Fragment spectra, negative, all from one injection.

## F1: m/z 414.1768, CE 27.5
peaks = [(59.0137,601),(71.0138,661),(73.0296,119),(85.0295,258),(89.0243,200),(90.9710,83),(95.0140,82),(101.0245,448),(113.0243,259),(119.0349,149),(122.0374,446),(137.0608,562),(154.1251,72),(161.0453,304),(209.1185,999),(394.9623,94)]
Composition C19H28NO9-; not identified further.
Assigned peaks: 59.0137 = C2H3O2-; 71.0138 = C3H3O2-; 73.0296 = C3H5O2-; 85.0295 = C4H5O2-; 89.0243 = C3H5O3-; 95.0140 = C5H3O2-; 101.0245 = C4H5O3-; 113.0243 = C5H5O3-; 119.0349 = C4H7O4-; 122.0374 = C7H6O2-•; 137.0608 = C8H9O2-; 161.0453 = C6H9O5-; 209.1185 = C12H17O3-

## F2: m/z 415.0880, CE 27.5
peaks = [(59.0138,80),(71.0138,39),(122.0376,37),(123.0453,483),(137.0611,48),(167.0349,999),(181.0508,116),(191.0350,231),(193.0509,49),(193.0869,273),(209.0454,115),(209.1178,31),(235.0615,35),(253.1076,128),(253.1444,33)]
Ion C17H19O12-, likely [M-H]- of C17H20O12; structure open. Likely class: Organooxygen compounds.
Assigned peaks: 59.0138 = C2H3O2-; 123.0453 = C7H7O2-; 137.0611 = C8H9O2-; 167.0349 = C8H7O4-; 181.0508 = C9H9O4-; 191.0350 = C10H7O4-; 193.0509 = C10H9O4-; 193.0869 = C11H13O3-; 209.0454 = C10H9O5-; 253.1076 = C13H17O5- loss of C4H2O7
Ranked candidates for C17H20O12 [M-H]-: CC(=O)c1c(O)cc(OC2OC(COC(=O)CC(=O)O)C(O)C(O)C2O)cc1O (in silico) 0.09; CC(=O)c1c(O)cc(O)cc1OC1OC(COC(=O)CC(=O)O)C(O)C(O)C1O (in silico) 0.03; other 0.88

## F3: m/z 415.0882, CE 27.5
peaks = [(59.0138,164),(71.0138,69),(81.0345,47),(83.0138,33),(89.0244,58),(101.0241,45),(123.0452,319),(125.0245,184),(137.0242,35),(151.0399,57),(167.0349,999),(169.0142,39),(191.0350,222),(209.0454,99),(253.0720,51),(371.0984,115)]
Ion C17H19O12-, likely [M-H]- of C17H20O12; structure open. Likely class: Organooxygen compounds.
Assigned peaks: 59.0138 = C2H3O2-; 71.0138 = C3H3O2-; 81.0345 = C5H5O-; 89.0244 = C3H5O3-; 101.0241 = C4H5O3-; 123.0452 = C7H7O2-; 125.0245 = C6H5O3-; 151.0399 = C8H7O3-; 167.0349 = C8H7O4-; 191.0350 = C10H7O4-; 209.0454 = C10H9O5-; 253.0720 = C12H13O6- loss of C5H6O6; 371.0984 = C16H19O10- loss of CO2
Ranked candidates for C17H20O12 [M-H]-: CC(=O)c1c(O)cc(OC2OC(COC(=O)CC(=O)O)C(O)C(O)C2O)cc1O (in silico) 0.09; CC(=O)c1c(O)cc(O)cc1OC1OC(COC(=O)CC(=O)O)C(O)C(O)C1O (in silico) 0.03; other 0.88

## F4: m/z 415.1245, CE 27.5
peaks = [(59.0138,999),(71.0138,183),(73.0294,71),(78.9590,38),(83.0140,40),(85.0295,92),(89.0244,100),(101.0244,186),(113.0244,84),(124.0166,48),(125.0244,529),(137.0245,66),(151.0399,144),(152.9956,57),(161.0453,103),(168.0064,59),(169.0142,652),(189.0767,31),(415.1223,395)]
Ion C18H23O11-, likely [M-H]- of C18H24O11; structure open.
Assigned peaks: 59.0138 = C2H3O2-; 71.0138 = C3H3O2-; 73.0294 = C3H5O2-; 83.0140 = C4H3O2-; 85.0295 = C4H5O2-; 89.0244 = C3H5O3-; 101.0244 = C4H5O3-; 113.0244 = C5H5O3-; 125.0244 = C6H5O3-; 137.0245 = C7H5O3-; 151.0399 = C8H7O3-; 161.0453 = C6H9O5-; 169.0142 = C7H5O5-; 415.1223 = C18H23O11- (precursor)
Ranked candidates for C18H24O11 [M-H]-: CCC(C)C(=O)OCC1OC(OC(=O)c2cc(O)c(O)c(O)c2)C(O)C(O)C1O (in silico) 0.05; CC(=CCO)COC1OC(COC(=O)c2cc(O)c(O)c(O)c2)C(O)C(O)C1O (in silico) 0.03; CC(=CCO)COC1OC(CO)C(O)C(O)C1OC(=O)c1cc(O)c(O)c(O)c1 (in silico) 0.03; other 0.89

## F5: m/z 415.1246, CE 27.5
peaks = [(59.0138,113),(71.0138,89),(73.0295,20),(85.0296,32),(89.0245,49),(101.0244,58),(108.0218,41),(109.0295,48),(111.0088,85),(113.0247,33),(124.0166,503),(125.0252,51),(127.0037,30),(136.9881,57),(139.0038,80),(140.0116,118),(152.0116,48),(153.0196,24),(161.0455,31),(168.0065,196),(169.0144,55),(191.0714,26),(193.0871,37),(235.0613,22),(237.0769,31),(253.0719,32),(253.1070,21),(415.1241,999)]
Ion C18H23O11-, likely [M-H]- of C18H24O11; structure open.
Assigned peaks: 59.0138 = C2H3O2-; 71.0138 = C3H3O2-; 85.0296 = C4H5O2-; 89.0245 = C3H5O3-; 101.0244 = C4H5O3-; 109.0295 = C6H5O2-; 111.0088 = C5H3O3-; 113.0247 = C5H5O3-; 124.0166 = C6H4O3-•; 125.0252 = C6H5O3-; 127.0037 = C5H3O4-; 140.0116 = C6H4O4-•; 153.0196 = C7H5O4-; 161.0455 = C6H9O5-; 168.0065 = C7H4O5-•; 169.0144 = C7H5O5-; 191.0714 = C11H11O3-; 193.0871 = C11H13O3-; 235.0613 = C12H11O5- loss of C6H12O6; 237.0769 = C12H13O5- loss of C6H10O6; 253.0719 = C12H13O6- loss of C6H10O5; 415.1241 = C18H23O11- (precursor)

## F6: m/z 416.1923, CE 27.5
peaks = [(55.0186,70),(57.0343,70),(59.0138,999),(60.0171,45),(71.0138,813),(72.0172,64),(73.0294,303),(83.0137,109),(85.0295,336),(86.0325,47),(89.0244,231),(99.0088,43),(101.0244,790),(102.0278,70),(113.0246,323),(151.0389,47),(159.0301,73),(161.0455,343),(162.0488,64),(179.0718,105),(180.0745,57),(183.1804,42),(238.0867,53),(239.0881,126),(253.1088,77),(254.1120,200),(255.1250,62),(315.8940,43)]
Composition C19H30NO9-; not identified further.
Assigned peaks: 55.0186 = C3H3O-; 57.0343 = C3H5O-; 59.0138 = C2H3O2-; 71.0138 = C3H3O2-; 73.0294 = C3H5O2-; 83.0137 = C4H3O2-; 85.0295 = C4H5O2-; 89.0244 = C3H5O3-; 99.0088 = C4H3O3-; 101.0244 = C4H5O3-; 113.0246 = C5H5O3-; 159.0301 = C6H7O5-; 161.0455 = C6H9O5-; 179.0718 = C10H11O3-; 253.1088 = C13H17O5- loss of C6H13NO4

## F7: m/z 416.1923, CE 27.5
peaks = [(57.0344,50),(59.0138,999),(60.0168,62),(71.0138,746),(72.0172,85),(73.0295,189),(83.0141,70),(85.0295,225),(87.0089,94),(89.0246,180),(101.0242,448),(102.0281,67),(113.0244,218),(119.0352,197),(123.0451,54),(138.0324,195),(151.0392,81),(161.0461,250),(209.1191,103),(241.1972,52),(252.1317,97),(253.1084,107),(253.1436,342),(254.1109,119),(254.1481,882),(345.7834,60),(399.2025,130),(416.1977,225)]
Composition C19H30NO9-; not identified further.
Assigned peaks: 57.0344 = C3H5O-; 59.0138 = C2H3O2-; 71.0138 = C3H3O2-; 73.0295 = C3H5O2-; 83.0141 = C4H3O2-; 85.0295 = C4H5O2-; 87.0089 = C3H3O3-; 89.0246 = C3H5O3-; 101.0242 = C4H5O3-; 113.0244 = C5H5O3-; 119.0352 = C4H7O4-; 123.0451 = C7H7O2-; 138.0324 = C7H6O3-•; 151.0392 = C8H7O3-; 161.0461 = C6H9O5-; 209.1191 = C12H17O3-; 241.1972 = C18H25- loss of CH5NO9; 253.1084 = C13H17O5- loss of C6H13NO4; 416.1977 = C19H30NO9- (precursor)

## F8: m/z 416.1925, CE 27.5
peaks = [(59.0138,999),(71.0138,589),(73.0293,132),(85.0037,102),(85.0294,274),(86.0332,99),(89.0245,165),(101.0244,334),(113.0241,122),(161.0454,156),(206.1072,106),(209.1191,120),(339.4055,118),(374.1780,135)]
Composition C19H30NO9-; not identified further.
Assigned peaks: 59.0138 = C2H3O2-; 71.0138 = C3H3O2-; 73.0293 = C3H5O2-; 85.0294 = C4H5O2-; 89.0245 = C3H5O3-; 101.0244 = C4H5O3-; 113.0241 = C5H5O3-; 161.0454 = C6H9O5-; 209.1191 = C12H17O3-

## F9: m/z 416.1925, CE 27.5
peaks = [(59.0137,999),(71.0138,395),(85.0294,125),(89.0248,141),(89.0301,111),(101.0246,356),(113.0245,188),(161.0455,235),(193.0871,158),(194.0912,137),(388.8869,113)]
Composition C19H30NO9-; not identified further.
Assigned peaks: 59.0137 = C2H3O2-; 71.0138 = C3H3O2-; 85.0294 = C4H5O2-; 89.0248 = C3H5O3-; 101.0246 = C4H5O3-; 113.0245 = C5H5O3-; 161.0455 = C6H9O5-; 193.0871 = C11H13O3-

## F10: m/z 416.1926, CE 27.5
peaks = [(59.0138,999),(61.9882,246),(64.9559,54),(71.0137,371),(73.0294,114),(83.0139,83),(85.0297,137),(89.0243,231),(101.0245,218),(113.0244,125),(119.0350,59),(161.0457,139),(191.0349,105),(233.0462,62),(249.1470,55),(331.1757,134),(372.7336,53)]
Composition C19H30NO9-; not identified further.
Assigned peaks: 59.0138 = C2H3O2-; 71.0137 = C3H3O2-; 73.0294 = C3H5O2-; 83.0139 = C4H3O2-; 85.0297 = C4H5O2-; 89.0243 = C3H5O3-; 101.0245 = C4H5O3-; 113.0244 = C5H5O3-; 119.0350 = C4H7O4-; 161.0457 = C6H9O5-; 191.0349 = C10H7O4-; 331.1757 = C16H27O7- loss of C3H3NO2

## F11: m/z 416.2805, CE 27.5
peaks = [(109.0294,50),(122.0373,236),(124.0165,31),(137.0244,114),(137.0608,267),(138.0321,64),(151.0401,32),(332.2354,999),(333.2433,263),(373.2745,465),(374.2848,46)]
Ion formula probably C25H38NO4-.
Assigned peaks: 109.0294 = C6H5O2-; 122.0373 = C7H6O2-•; 137.0244 = C7H5O3-; 137.0608 = C8H9O2-; 332.2354 = C21H32O3-•; 333.2433 = C21H33O3- loss of C4H5NO; 373.2745 = C24H37O3- loss of HNCO

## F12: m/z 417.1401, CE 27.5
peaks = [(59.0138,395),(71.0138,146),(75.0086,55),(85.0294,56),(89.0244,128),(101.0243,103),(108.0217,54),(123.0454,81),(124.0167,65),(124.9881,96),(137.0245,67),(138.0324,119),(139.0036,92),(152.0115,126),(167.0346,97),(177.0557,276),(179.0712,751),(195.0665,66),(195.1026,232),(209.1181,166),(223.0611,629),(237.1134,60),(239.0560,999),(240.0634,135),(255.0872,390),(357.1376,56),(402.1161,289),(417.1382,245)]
Ion C18H25O11-, likely [M-H]- of C18H26O11; structure open.
Assigned peaks: 59.0138 = C2H3O2-; 71.0138 = C3H3O2-; 75.0086 = C2H3O3-; 85.0294 = C4H5O2-; 89.0244 = C3H5O3-; 101.0243 = C4H5O3-; 123.0454 = C7H7O2-; 137.0245 = C7H5O3-; 138.0324 = C7H6O3-•; 152.0115 = C7H4O4-•; 167.0346 = C8H7O4-; 177.0557 = C10H9O3-; 179.0712 = C10H11O3-; 195.0665 = C10H11O4-; 195.1026 = C11H15O3-; 209.1181 = C12H17O3-; 223.0611 = C11H11O5- loss of C7H14O6; 237.1134 = C13H17O4- loss of C5H8O7; 239.0560 = C11H11O6- loss of C7H14O5; 240.0634 = C11H12O6-•; 255.0872 = C12H15O6- loss of C6H10O5; 402.1161 = C17H22O11-•; 417.1382 = C18H25O11- (precursor)

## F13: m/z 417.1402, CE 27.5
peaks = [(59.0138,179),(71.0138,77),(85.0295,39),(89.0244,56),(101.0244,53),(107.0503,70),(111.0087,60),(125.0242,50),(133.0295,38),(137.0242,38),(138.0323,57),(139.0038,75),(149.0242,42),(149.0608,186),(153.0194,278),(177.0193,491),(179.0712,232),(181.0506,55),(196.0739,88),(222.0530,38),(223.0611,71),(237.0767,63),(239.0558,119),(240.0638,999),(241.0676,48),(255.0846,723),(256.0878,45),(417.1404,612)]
Ion C18H25O11-, likely [M-H]- of C18H26O11; structure open.
Assigned peaks: 59.0138 = C2H3O2-; 71.0138 = C3H3O2-; 89.0244 = C3H5O3-; 101.0244 = C4H5O3-; 107.0503 = C7H7O-; 111.0087 = C5H3O3-; 125.0242 = C6H5O3-; 149.0242 = C8H5O3-; 149.0608 = C9H9O2-; 153.0194 = C7H5O4-; 177.0193 = C9H5O4-; 179.0712 = C10H11O3-; 181.0506 = C9H9O4-; 223.0611 = C11H11O5- loss of C7H14O6; 237.0767 = C12H13O5- loss of C6H12O6; 239.0558 = C11H11O6- loss of C7H14O5; 240.0638 = C11H12O6-•; 417.1404 = C18H25O11- (precursor)

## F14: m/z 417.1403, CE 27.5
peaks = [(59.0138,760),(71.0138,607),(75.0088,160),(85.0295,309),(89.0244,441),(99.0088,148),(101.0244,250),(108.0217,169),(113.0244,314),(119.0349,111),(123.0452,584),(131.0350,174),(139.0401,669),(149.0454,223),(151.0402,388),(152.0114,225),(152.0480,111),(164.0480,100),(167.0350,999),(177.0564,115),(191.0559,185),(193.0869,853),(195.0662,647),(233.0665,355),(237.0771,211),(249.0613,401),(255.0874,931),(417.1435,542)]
Ion C18H25O11-, likely [M-H]- of C18H26O11; structure open.
Assigned peaks: 59.0138 = C2H3O2-; 71.0138 = C3H3O2-; 75.0088 = C2H3O3-; 85.0295 = C4H5O2-; 89.0244 = C3H5O3-; 99.0088 = C4H3O3-; 101.0244 = C4H5O3-; 108.0217 = C6H4O2-•; 113.0244 = C5H5O3-; 119.0349 = C4H7O4-; 123.0452 = C7H7O2-; 131.0350 = C5H7O4-; 139.0401 = C7H7O3-; 149.0454 = C5H9O5-; 151.0402 = C8H7O3-; 152.0114 = C7H4O4-•; 152.0480 = C8H8O3-•; 164.0480 = C9H8O3-•; 167.0350 = C8H7O4-; 177.0564 = C10H9O3-; 191.0559 = C7H11O6-; 193.0869 = C11H13O3-; 195.0662 = C10H11O4-; 233.0665 = C9H13O7- loss of C9H12O4; 237.0771 = C12H13O5- loss of C6H12O6; 249.0613 = C9H13O8- loss of C9H12O3; 255.0874 = C12H15O6- loss of C6H10O5; 417.1435 = C18H25O11- (precursor)

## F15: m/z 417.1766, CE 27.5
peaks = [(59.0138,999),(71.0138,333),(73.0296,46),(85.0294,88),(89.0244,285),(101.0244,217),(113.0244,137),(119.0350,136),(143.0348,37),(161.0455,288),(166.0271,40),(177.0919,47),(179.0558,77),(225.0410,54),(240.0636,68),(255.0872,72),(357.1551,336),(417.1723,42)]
Composition C19H29O10-; not identified further.
Assigned peaks: 59.0138 = C2H3O2-; 71.0138 = C3H3O2-; 73.0296 = C3H5O2-; 85.0294 = C4H5O2-; 89.0244 = C3H5O3-; 101.0244 = C4H5O3-; 113.0244 = C5H5O3-; 119.0350 = C4H7O4-; 161.0455 = C6H9O5-; 177.0919 = C11H13O2-; 179.0558 = C6H11O6-; 225.0410 = C10H9O6- loss of C9H20O4; 255.0872 = C12H15O6- loss of C7H14O4; 357.1551 = C17H25O8- loss of C2H4O2; 417.1723 = C19H29O10- (precursor)

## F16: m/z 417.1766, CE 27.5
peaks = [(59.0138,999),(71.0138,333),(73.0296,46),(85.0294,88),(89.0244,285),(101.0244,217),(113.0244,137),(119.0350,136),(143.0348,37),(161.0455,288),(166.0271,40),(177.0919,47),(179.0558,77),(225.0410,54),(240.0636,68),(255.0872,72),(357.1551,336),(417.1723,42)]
Composition C19H29O10-; not identified further.
Assigned peaks: 59.0138 = C2H3O2-; 71.0138 = C3H3O2-; 73.0296 = C3H5O2-; 85.0294 = C4H5O2-; 89.0244 = C3H5O3-; 101.0244 = C4H5O3-; 113.0244 = C5H5O3-; 119.0350 = C4H7O4-; 161.0455 = C6H9O5-; 177.0919 = C11H13O2-; 179.0558 = C6H11O6-; 225.0410 = C10H9O6- loss of C9H20O4; 255.0872 = C12H15O6- loss of C7H14O4; 357.1551 = C17H25O8- loss of C2H4O2; 417.1723 = C19H29O10- (precursor)

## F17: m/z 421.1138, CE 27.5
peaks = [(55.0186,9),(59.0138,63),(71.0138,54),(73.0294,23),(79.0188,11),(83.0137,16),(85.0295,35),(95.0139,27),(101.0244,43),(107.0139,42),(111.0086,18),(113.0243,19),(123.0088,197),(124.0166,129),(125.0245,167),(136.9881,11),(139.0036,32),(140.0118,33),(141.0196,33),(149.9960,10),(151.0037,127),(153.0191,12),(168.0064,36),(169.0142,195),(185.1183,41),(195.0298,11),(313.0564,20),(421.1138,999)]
Ion C20H21O10-, likely [M-H]- of C20H22O10; structure open. Likely class: Benzene and substituted derivatives.
Assigned peaks: 55.0186 = C3H3O-; 59.0138 = C2H3O2-; 71.0138 = C3H3O2-; 73.0294 = C3H5O2-; 79.0188 = C5H3O-; 83.0137 = C4H3O2-; 85.0295 = C4H5O2-; 95.0139 = C5H3O2-; 101.0244 = C4H5O3-; 111.0086 = C5H3O3-; 113.0243 = C5H5O3-; 124.0166 = C6H4O3-•; 125.0245 = C6H5O3-; 140.0118 = C6H4O4-•; 141.0196 = C6H5O4-; 153.0191 = C7H5O4-; 168.0064 = C7H4O5-•; 169.0142 = C7H5O5-; 195.0298 = C9H7O5-; 313.0564 = C13H13O9- loss of C7H8O; 421.1138 = C20H21O10- (precursor)

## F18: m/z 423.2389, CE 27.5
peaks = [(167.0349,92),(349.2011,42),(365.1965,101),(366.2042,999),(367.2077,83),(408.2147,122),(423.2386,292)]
Ion C23H35O7-, likely [M-H]- of C23H36O7; structure open.
Assigned peaks: 167.0349 = C8H7O4-; 349.2011 = C20H29O5- loss of C3H6O2; 365.1965 = C20H29O6- loss of C3H6O; 366.2042 = C20H30O6-•; 408.2147 = C22H32O7-•; 423.2386 = C23H35O7- (precursor)

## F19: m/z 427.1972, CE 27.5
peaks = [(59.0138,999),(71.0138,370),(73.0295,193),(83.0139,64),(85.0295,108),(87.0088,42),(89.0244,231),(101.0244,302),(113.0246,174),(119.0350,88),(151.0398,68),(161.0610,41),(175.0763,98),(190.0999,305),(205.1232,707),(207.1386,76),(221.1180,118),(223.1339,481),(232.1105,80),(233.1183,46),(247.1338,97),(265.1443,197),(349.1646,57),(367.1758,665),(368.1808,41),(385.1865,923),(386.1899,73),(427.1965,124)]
Composition C21H31O9-; not identified further.
Assigned peaks: 59.0138 = C2H3O2-; 71.0138 = C3H3O2-; 73.0295 = C3H5O2-; 83.0139 = C4H3O2-; 85.0295 = C4H5O2-; 87.0088 = C3H3O3-; 89.0244 = C3H5O3-; 101.0244 = C4H5O3-; 113.0246 = C5H5O3-; 119.0350 = C4H7O4-; 151.0398 = C8H7O3-; 161.0610 = C10H9O2-; 175.0763 = C11H11O2-; 190.0999 = C12H14O2-•; 205.1232 = C13H17O2-; 207.1386 = C13H19O2-; 221.1180 = C13H17O3-; 223.1339 = C13H19O3-; 233.1183 = C14H17O3- loss of C7H14O6; 247.1338 = C15H19O3- loss of C6H12O6; 265.1443 = C15H21O4- loss of C6H10O5; 367.1758 = C19H27O7- loss of C2H4O2; 385.1865 = C19H29O8- loss of C2H2O; 427.1965 = C21H31O9- (precursor)

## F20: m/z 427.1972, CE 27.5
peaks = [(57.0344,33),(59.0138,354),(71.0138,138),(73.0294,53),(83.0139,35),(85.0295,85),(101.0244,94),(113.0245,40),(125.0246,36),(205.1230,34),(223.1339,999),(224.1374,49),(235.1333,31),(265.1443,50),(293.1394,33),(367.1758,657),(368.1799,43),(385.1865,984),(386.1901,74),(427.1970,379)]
Composition C21H31O9-; not identified further.
Assigned peaks: 59.0138 = C2H3O2-; 71.0138 = C3H3O2-; 73.0294 = C3H5O2-; 85.0295 = C4H5O2-; 101.0244 = C4H5O3-; 113.0245 = C5H5O3-; 223.1339 = C13H19O3-; 265.1443 = C15H21O4- loss of C6H10O5; 367.1758 = C19H27O7- loss of C2H4O2; 385.1865 = C19H29O8- loss of C2H2O; 427.1970 = C21H31O9- (precursor)

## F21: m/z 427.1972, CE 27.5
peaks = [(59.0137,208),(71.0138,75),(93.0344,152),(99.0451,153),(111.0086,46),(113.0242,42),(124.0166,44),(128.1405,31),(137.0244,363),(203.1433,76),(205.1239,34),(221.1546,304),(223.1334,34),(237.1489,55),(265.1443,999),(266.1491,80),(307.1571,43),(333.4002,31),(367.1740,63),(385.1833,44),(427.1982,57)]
Ion C21H31O9-, likely [M-H]- of C21H32O9; structure open. Likely class: Prenol lipids.
Assigned peaks: 59.0137 = C2H3O2-; 71.0138 = C3H3O2-; 93.0344 = C6H5O-; 99.0451 = C5H7O2-; 111.0086 = C5H3O3-; 113.0242 = C5H5O3-; 137.0244 = C7H5O3-; 203.1433 = C14H19O-; 221.1546 = C14H21O2-; 237.1489 = C14H21O3- loss of C7H10O6; 265.1443 = C15H21O4- loss of C6H10O5; 427.1982 = C21H31O9- (precursor)

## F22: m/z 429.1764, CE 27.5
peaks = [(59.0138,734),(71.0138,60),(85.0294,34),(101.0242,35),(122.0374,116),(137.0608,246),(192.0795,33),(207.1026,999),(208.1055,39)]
Composition C20H29O10-; not identified further.
Assigned peaks: 59.0138 = C2H3O2-; 71.0138 = C3H3O2-; 122.0374 = C7H6O2-•; 137.0608 = C8H9O2-; 207.1026 = C12H15O3-

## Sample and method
Organism listed for the study: Ardisia japonica
Mass spectrometer: Q Exactive
Title: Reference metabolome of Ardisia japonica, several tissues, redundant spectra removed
